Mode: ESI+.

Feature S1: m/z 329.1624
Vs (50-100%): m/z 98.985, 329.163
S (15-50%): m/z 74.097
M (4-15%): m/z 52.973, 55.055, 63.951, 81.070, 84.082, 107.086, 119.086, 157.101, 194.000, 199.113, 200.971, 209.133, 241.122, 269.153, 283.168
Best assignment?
Composition C20H22N2NaO+; not identified further. Another ion of the same compound would help confirm this. Eluted at 9.2 min.
Peak assignments: 329.163 C20H22N2NaO+ (precursor); 209.133 C16H17+ (loss of C4H5N2NaO); 157.101 C12H13+ (loss of C8H9N2NaO); 119.086 C9H11+; 107.086 C8H11+; 84.082 C5H10N+; 81.070 C6H9+; 74.097 C4H12N+; 55.055 C4H7+

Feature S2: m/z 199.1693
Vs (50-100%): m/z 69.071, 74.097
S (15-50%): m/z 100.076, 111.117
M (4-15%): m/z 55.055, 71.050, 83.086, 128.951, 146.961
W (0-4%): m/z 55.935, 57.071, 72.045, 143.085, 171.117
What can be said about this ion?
Composition C12H23O2+; not identified further. Eluted at 9.1 min.
Peak assignments: 111.117 C8H15+ (loss of C4H8O2); 83.086 C6H11+ (loss of C6H12O2); 71.050 C4H7O+ (loss of C8H16O); 69.071 C5H9+ (loss of C7H14O2); 55.055 C4H7+ (loss of C8H16O2)
Possible structures (probability): CC(C)C(=O)OCC(C)(C)C(O)C(C)C as [M+H-H2O]+: 12%; [(E)-6-methylhept-4-enyl] 2-methylpropanoate, CC(C)C=CCCCOC(=O)C(C)C as [M+H]+: 3%; none of these: 85%

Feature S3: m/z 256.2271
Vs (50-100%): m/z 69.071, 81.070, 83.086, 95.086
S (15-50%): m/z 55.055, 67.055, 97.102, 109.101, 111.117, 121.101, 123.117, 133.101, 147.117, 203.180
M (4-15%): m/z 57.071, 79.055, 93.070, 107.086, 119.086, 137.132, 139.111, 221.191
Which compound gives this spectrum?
Composition C15H30NO2+; not identified further. Eluted at 9.8 min.
Peak assignments: 221.191 C15H25O+ (loss of H2O + NH3); 203.180 C15H23+ (loss of 2 H2O + NH3); 139.111 C9H15O+ (loss of C6H15NO); 137.132 C10H17+ (loss of C5H13NO2); 133.101 C10H13+ (loss of C5H17NO2); 123.117 C9H15+ (loss of C6H15NO2); 121.101 C9H13+ (loss of C6H17NO2); 119.086 C9H11+ (loss of C6H19NO2); 111.117 C8H15+ (loss of C7H15NO2); 109.101 C8H13+ (loss of C7H17NO2); 107.086 C8H11+ (loss of C7H19NO2); 97.102 C7H13+ (loss of C8H17NO2); 95.086 C7H11+ (loss of C8H19NO2); 93.070 C7H9+ (loss of C8H21NO2); 83.086 C6H11+ (loss of C9H19NO2); 81.070 C6H9+ (loss of C9H21NO2); 79.055 C6H7+ (loss of C9H23NO2); 69.071 C5H9+ (loss of C10H21NO2); 67.055 C5H7+ (loss of C10H23NO2); 57.071 C4H9+ (loss of C11H21NO2); 55.055 C4H7+

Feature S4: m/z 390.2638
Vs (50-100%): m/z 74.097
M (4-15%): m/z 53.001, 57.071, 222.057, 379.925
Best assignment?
Composition C23H36NO4+; not identified further. Eluted at 8.6 min.
Peak assignments: 74.097 C4H12N+; 57.071 C4H9+

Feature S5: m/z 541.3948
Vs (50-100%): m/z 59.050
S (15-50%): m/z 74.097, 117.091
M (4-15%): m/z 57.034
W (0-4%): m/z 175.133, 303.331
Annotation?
PPG (9), C27H56O10, [M+H]+, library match (level 2). SMILES CC(O)COC(C)COC(C)COC(C)COC(C)COC(C)COC(C)COC(C)COC(C)CO. Belongs to Organic oxygen compounds / Organooxygen compounds. Eluted at 7.6 min.
Peak assignments: 175.133 C9H19O3+; 117.091 C6H13O2+; 59.050 C3H7O+; 57.034 C3H5O+

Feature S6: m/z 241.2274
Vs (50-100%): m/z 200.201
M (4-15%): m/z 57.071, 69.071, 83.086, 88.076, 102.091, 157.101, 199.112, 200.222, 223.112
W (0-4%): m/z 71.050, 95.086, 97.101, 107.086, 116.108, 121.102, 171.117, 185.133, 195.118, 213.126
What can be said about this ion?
Composition C14H29N2O+; not identified further. Eluted at 9.7 min.
Peak assignments: 200.201 C12H26NO+ (loss of C2H3N); 102.091 C5H12NO+ (loss of C9H17N); 88.076 C4H10NO+ (loss of C10H19N); 83.086 C6H11+ (loss of C8H18N2O); 69.071 C5H9+ (loss of C9H20N2O); 57.071 C4H9+ (loss of C10H20N2O)

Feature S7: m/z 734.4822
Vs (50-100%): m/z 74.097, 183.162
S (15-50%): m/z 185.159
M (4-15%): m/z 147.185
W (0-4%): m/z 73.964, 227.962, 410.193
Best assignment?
Unassigned. Eluted at 8.6 min.

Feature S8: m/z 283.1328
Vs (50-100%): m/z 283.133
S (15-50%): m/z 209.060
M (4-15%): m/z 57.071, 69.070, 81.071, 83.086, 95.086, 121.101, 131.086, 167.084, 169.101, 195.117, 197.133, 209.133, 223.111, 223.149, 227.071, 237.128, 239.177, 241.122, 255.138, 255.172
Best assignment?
Composition C18H19O3+; not identified further. Eluted at 8.7 min.
Peak assignments: 283.133 C18H19O3+ (precursor); 255.138 C17H19O2+ (loss of CO); 237.128 C17H17O+ (loss of CH2O2); 227.071 C14H11O3+ (loss of C4H8); 209.133 C16H17+ (loss of C2H2O3); 209.060 C14H9O2+ (loss of C4H10O); 197.133 C15H17+ (loss of C3H2O3); 195.117 C15H15+ (loss of C3H4O3); 169.101 C13H13+ (loss of C5H6O3); 131.086 C10H11+ (loss of C8H8O3); 121.101 C9H13+ (loss of C9H6O3); 95.086 C7H11+ (loss of C11H8O3); 83.086 C6H11+; 81.071 C6H9+; 69.070 C5H9+; 57.071 C4H9+

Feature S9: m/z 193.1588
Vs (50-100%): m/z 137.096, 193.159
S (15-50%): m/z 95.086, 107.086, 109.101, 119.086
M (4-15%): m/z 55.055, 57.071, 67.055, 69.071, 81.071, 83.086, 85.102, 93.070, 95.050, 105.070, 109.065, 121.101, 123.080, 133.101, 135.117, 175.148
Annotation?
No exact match. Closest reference: 2,4,7,9-Tetramethyl-5-decyne-4,7-diol, CC(C)CC(C)(O)C#CC(C)(O)CC(C)C ([M+H-H2O]+ 209.1900), shifted by -16.0313 (-CH4). Ion formula C13H21O+. The scaffold is a hypothesis. Eluted at 9.8 min.
Peak assignments: 193.159 C13H21O+ (precursor); 175.148 C13H19+ (loss of H2O); 137.096 C9H13O+ (loss of C4H8); 135.117 C10H15+ (loss of C3H6O); 133.101 C10H13+ (loss of C3H8O); 123.080 C8H11O+ (loss of C5H10); 121.101 C9H13+ (loss of C4H8O); 119.086 C9H11+ (loss of C4H10O); 109.101 C8H13+ (loss of C5H8O); 109.065 C7H9O+ (loss of C6H12); 107.086 C8H11+ (loss of C5H10O); 105.070 C8H9+ (loss of C5H12O); 95.086 C7H11+ (loss of C6H10O); 95.050 C6H7O+ (loss of C7H14); 93.070 C7H9+ (loss of C6H12O); 85.102 C6H13+ (loss of C7H8O); 83.086 C6H11+ (loss of C7H10O); 81.071 C6H9+ (loss of C7H12O); 69.071 C5H9+ (loss of C8H12O); 67.055 C5H7+ (loss of C8H14O); 57.071 C4H9+ (loss of C9H12O); 55.055 C4H7+ (loss of C9H14O)

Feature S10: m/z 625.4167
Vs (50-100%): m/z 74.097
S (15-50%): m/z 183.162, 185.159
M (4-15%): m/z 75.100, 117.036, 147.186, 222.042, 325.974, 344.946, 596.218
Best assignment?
No annotation. Eluted at 9.3 min.

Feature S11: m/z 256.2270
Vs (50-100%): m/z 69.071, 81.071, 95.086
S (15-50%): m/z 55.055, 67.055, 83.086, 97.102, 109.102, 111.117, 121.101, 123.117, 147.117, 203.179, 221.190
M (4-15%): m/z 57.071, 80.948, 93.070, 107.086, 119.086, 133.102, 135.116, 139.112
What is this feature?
Composition C15H30NO2+; not identified further. Eluted at 9.1 min.
Peak assignments: 221.190 C15H25O+ (loss of H2O + NH3); 203.179 C15H23+ (loss of 2 H2O + NH3); 139.112 C9H15O+ (loss of C6H15NO); 135.116 C10H15+ (loss of C5H15NO2); 133.102 C10H13+ (loss of C5H17NO2); 123.117 C9H15+ (loss of C6H15NO2); 121.101 C9H13+ (loss of C6H17NO2); 119.086 C9H11+ (loss of C6H19NO2); 111.117 C8H15+ (loss of C7H15NO2); 109.102 C8H13+ (loss of C7H17NO2); 107.086 C8H11+ (loss of C7H19NO2); 97.102 C7H13+ (loss of C8H17NO2); 95.086 C7H11+ (loss of C8H19NO2); 93.070 C7H9+ (loss of C8H21NO2); 83.086 C6H11+ (loss of C9H19NO2); 81.071 C6H9+ (loss of C9H21NO2); 69.071 C5H9+ (loss of C10H21NO2); 67.055 C5H7+ (loss of C10H23NO2); 57.071 C4H9+ (loss of C11H21NO2); 55.055 C4H7+

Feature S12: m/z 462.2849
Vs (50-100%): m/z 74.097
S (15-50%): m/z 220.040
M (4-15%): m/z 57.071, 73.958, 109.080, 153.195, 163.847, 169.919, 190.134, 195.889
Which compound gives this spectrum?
Composition C26H40NO6+; not identified further. Eluted at 8.5 min.
Peak assignments: 74.097 C4H12N+; 57.071 C4H9+

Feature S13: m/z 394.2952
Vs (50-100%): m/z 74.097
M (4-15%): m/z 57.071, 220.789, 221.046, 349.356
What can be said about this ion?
Composition C23H40NO4+; not identified further. Eluted at 8.5 min.
Peak assignments: 74.097 C4H12N+; 57.071 C4H9+

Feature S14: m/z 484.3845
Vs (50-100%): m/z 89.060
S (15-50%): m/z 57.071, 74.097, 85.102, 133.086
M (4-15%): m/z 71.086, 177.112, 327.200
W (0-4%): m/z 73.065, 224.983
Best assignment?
Composition C24H54NO8+; not identified further. Likely class: Organooxygen compounds. Eluted at 9.9 min.
Peak assignments: 177.112 C8H17O4+; 133.086 C6H13O3+; 89.060 C4H9O2+; 85.102 C6H13+; 71.086 C5H11+; 57.071 C4H9+

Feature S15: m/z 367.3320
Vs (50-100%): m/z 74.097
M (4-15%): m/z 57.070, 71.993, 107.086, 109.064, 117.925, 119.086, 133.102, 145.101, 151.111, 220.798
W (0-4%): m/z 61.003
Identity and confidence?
Composition C22H43N2O2+; not identified further. Eluted at 9.8 min.
Peak assignments: 145.101 C11H13+; 133.102 C10H13+; 119.086 C9H11+; 109.064 C7H9O+; 107.086 C8H11+; 74.097 C4H12N+; 57.070 C4H9+

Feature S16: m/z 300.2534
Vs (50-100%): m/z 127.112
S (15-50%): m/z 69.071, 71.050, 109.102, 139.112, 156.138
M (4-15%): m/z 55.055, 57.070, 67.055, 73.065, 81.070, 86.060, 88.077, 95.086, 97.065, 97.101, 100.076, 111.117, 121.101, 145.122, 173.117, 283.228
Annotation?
Composition C17H34NO3+; not identified further. Eluted at 9.6 min.
Peak assignments: 283.228 C17H31O3+ (loss of NH3); 173.117 C9H17O3+ (loss of C8H17N); 156.138 C9H18NO+ (loss of C8H16O2); 145.122 C8H17O2+ (loss of C9H17NO); 139.112 C9H15O+ (loss of C8H19NO2); 127.112 C8H15O+ (loss of C9H19NO2); 121.101 C9H13+ (loss of C8H21NO3); 111.117 C8H15+ (loss of C9H19NO3); 109.102 C8H13+ (loss of C9H21NO3); 97.101 C7H13+; 97.065 C6H9O+; 95.086 C7H11+; 81.070 C6H9+; 73.065 C4H9O+; 71.050 C4H7O+; 69.071 C5H9+; 67.055 C5H7+; 57.070 C4H9+; 55.055 C4H7+

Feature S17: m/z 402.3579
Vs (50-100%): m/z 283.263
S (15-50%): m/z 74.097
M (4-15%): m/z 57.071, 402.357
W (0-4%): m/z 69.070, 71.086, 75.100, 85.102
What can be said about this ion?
Composition C23H48NO4+; not identified further. Eluted at 9.4 min.
Peak assignments: 402.357 C23H48NO4+ (precursor); 283.263 C18H35O2+ (loss of C5H13NO2); 74.097 C4H12N+; 57.071 C4H9+
Possible structures for C23H48NO4 [M]+ (probability): 2-hexadecanoyloxyethyl-bis(2-hydroxyethyl)-methylazanium, CCCCCCCCCCCCCCCC(=O)OCC[N+](C)(CCO)CCO: 37%; none of these: 63%

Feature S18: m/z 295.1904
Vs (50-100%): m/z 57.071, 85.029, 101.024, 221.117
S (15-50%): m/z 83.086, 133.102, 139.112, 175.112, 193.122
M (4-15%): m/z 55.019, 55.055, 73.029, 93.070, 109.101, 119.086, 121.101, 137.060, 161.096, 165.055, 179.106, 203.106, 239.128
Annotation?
Composition C17H27O4+; not identified further. Eluted at 9.2 min.
Peak assignments: 193.122 C12H17O2+ (loss of C5H10O2); 179.106 C11H15O2+ (loss of C6H12O2); 175.112 C12H15O+ (loss of C5H12O3); 165.055 C9H9O3+ (loss of C8H18O); 161.096 C11H13O+ (loss of C6H14O3); 139.112 C9H15O+ (loss of C8H12O3); 137.060 C8H9O2+ (loss of C9H18O2); 133.102 C10H13+ (loss of C7H14O4); 121.101 C9H13+ (loss of C8H14O4); 119.086 C9H11+ (loss of C8H16O4); 109.101 C8H13+ (loss of C9H14O4); 101.024 C4H5O3+ (loss of C13H22O); 93.070 C7H9+; 85.029 C4H5O2+; 83.086 C6H11+; 73.029 C3H5O2+; 57.071 C4H9+; 55.055 C4H7+; 55.019 C3H3O+

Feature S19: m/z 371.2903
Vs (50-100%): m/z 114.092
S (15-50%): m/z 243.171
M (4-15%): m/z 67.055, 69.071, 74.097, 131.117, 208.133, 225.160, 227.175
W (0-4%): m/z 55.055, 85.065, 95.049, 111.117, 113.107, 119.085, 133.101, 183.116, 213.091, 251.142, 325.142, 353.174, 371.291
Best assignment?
Composition C20H39N2O4+; not identified further. Eluted at 7.5 min.
Peak assignments: 371.291 C20H39N2O4+ (precursor); 243.171 C12H23N2O3+ (loss of C8H16O); 227.175 C12H23N2O2+ (loss of C8H16O2); 225.160 C12H21N2O2+ (loss of C8H18O2); 131.117 C6H15N2O+; 114.092 C6H12NO+; 74.097 C4H12N+; 69.071 C5H9+; 67.055 C5H7+

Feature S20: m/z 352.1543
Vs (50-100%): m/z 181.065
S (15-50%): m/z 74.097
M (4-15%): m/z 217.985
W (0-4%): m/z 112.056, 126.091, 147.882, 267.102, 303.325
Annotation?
Composition C21H22NO4+; not identified further. Eluted at 7.9 min.
Peak assignments: 181.065 C13H9O+ (loss of C8H13NO3); 74.097 C4H12N+

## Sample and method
Source given for the study: environmental samples
MS platform: Q Exactive
Preparation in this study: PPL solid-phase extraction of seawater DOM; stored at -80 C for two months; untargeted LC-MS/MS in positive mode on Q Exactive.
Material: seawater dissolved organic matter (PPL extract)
Method: LC-MS/MS positive mode, Q Exactive
Setting: CTD cast seawater
Study: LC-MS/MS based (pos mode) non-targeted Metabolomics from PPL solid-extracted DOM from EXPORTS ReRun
